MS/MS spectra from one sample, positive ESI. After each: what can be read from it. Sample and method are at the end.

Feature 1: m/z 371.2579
81.070 | 5 C6H9+
93.070 | 5 C7H9+
95.086 | 5 C7H11+
105.070 | 9 C8H9+
107.086 | 8 C8H11+
109.101 | 5 C8H13+
119.086 | 9 C9H11+
133.101 | 8 C10H13+
145.101 | 38 C11H13+
147.117 | 100 C11H15+
148.120 | 6
157.101 | 4 C12H13+
159.117 | 11 C12H15+
161.133 | 12 C12H17+
165.127 | 11 C11H17O+
173.132 | 4 C13H17+ (C11H18O3 lost)
185.133 | 5 C14H17+ (C10H18O3 lost)
197.132 | 9 C15H17+ (C9H18O3 lost)
199.148 | 15 C15H19+ (C9H16O3 lost)
211.148 | 12 C16H19+ (C8H16O3 lost)
213.164 | 11 C16H21+ (C8H14O3 lost)
243.138 | 6 C16H19O2+ (C8H16O lost)
307.241 | 18 C23H31+ (CH2O2 + H2O lost)
325.252 | 92 C23H33O+ (CH2O2 lost)
326.256 | 14
335.236 | 13 C24H31O+ (2 H2O lost)
353.248 | 19 C24H33O2+ (H2O lost)
371.258 | 31 precursor
ID: The ion is C24H35O3+. Likely class: Steroids and steroid derivatives. RT = 5.5 min

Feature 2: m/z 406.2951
145.101 | 9 C11H13+
147.117 | 24 C11H15+
161.132 | 4
165.128 | 5 C11H17O+
199.148 | 4
211.148 | 3
213.164 | 3
307.241 | 7 C23H31+ (CH9NO4 lost)
325.252 | 64 C23H33O+ (CH7NO3 lost)
326.256 | 7
335.237 | 8 C24H31O+ (H9NO3 lost)
353.248 | 19 C24H33O2+ (2 H2O + NH3 lost)
371.258 | 100 C24H35O3+ (H2O + NH3 lost)
372.261 | 11
389.269 | 18 C24H37O4+ (NH3 lost)
ID: The ion is C24H40NO4+. Likely class: Steroids and steroid derivatives. RT = 5.5 min

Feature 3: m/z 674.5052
57.034 | 7 C3H5O+
59.050 | 100 C3H7O+
115.075 | 6 C6H11O2+
117.091 | 33 C6H13O2+
175.133 | 14 C9H19O3+
233.174 | 4 C12H25O4+
ID: Best structure, with high confidence: PPG (11), CC(O)COC(C)COC(C)COC(C)COC(C)COC(C)COC(C)COC(C)COC(C)COC(C)COC(C)CO (C33H68O12, [M+NH4]+). Likely class: Organooxygen compounds. RT = 5.6 min.
Possible structures for C33H68O12 [M+NH4]+ (probability): PPG (11), CC(O)COC(C)COC(C)COC(C)COC(C)COC(C)COC(C)COC(C)COC(C)COC(C)COC(C)CO (0.94); none of these (0.06)

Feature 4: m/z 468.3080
81.070 | 3
86.096 | 12 C5H12N+
95.086 | 3
104.107 | 80 C5H14NO+
107.086 | 3
125.000 | 3
184.073 | 100 C5H15NO4P+
415.321 | 30
450.298 | 6 C22H45NO6P+ (H2O lost)
468.310 | 14 precursor
ID: Lipid: LPC 14:0 (C22H46NO7P, [M+H]+). RT = 5.7 min

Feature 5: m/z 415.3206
81.070 | 31 C6H9+
83.085 | 9 C6H11+
95.086 | 38 C7H11+
107.086 | 25 C8H11+
109.101 | 44 C8H13+
119.085 | 70 C9H11+
121.101 | 19 C9H13+
129.055 | 7 C6H9O3+
133.101 | 21 C10H13+
135.117 | 42 C10H15+
147.117 | 33 C11H15+
149.132 | 23 C11H17+
159.116 | 17 C12H15+
161.133 | 38 C12H17+
163.148 | 21 C12H19+
173.133 | 10 C13H17+
175.148 | 26 C13H19+
187.147 | 9 C14H19+
189.164 | 23 C14H21+
201.164 | 11 C15H21+
203.180 | 9 C15H23+
215.180 | 33 C16H23+
243.210 | 9
279.194 | 7
305.210 | 9 C19H29O3+ (C8H14 lost)
357.280 | 16
397.313 | 18
415.320 | 100 precursor
ID: The ion is C27H43O3+. Likely class: Steroids and steroid derivatives. RT = 5.7 min

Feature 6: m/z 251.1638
57.070 | 13 C4H9+ (C11H14O3 lost)
175.075 | 5
177.091 | 6 C11H13O2+ (C4H10O lost)
179.107 | 23 C11H15O2+ (C4H8O lost)
191.107 | 100 C12H15O2+ (C3H8O lost)
192.110 | 7
205.123 | 6 C13H17O2+ (C2H6O lost)
233.154 | 37 C15H21O2+ (H2O lost)
234.157 | 4
251.164 | 46 precursor
ID: C15H23O3+; most likely C15H22O3 as [M+H]+. No structure assigned. RT = 5.7 min

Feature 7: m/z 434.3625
81.070 | 12 C6H9+
83.086 | 7 C6H11+
90.976 | 25
95.085 | 33 C7H11+
97.101 | 6 C7H13+
105.070 | 6 C8H9+
107.086 | 7 C8H11+
109.101 | 10 C8H13+
121.101 | 11 C9H13+
133.101 | 8 C10H13+
135.116 | 8 C10H15+
147.117 | 11 C11H15+
149.132 | 10 C11H17+
161.132 | 8 C12H17+
165.091 | 8 C10H13O2+
175.148 | 12 C13H19+
189.164 | 19 C14H21+
201.163 | 8 C15H21+
215.180 | 11 C16H23+
220.935 | 12
234.212 | 5
237.185 | 8 C15H25O2+ (C12H23NO lost)
243.210 | 10 C18H27+ (C9H21NO3 lost)
289.216 | 6 C19H29O2+ (C8H19NO lost)
399.326 | 100 C27H43O2+ (H2O + NH3 lost)
432.085 | 6
ID: The ion is C27H48NO3+. RT = 5.7 min

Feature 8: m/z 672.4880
57.034 | 9 C3H5O+
59.050 | 100 C3H7O+
115.075 | 16 C6H11O2+
117.091 | 33 C6H13O2+
175.133 | 10 C9H19O3+
ID: C33H70NO12+; most likely C33H66O12 as [M+NH4]+. No structure assigned. Likely class: Organooxygen compounds. RT = 5.7 min.
Possible structures for C33H66O12 [M+NH4]+ (probability): CC(O)COC(C)COC(C)COC(C)COC(C)COC(C)COC(C)COC(C)COC(C)COC(C)COCC1CO1 (in silico) (0.08); CC(CO)OCC(C)OCC(C)OCC(C)OCC(C)OCC(C)OCC(C)OCC(C)OCC(C)OCC(C)OCC1CO1 (in silico) (0.03); none of these (0.89)

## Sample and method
Sample origin: Mus musculus
Instrument: Q Exactive
Study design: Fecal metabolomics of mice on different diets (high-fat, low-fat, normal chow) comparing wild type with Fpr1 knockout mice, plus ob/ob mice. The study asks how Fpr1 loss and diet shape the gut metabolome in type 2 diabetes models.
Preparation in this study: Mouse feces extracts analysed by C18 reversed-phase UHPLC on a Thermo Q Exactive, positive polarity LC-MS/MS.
Run details: medium: high-fat diet; material: feces; genotype: Fpr1 knockout
Data set: SEED - Fpr1
Repository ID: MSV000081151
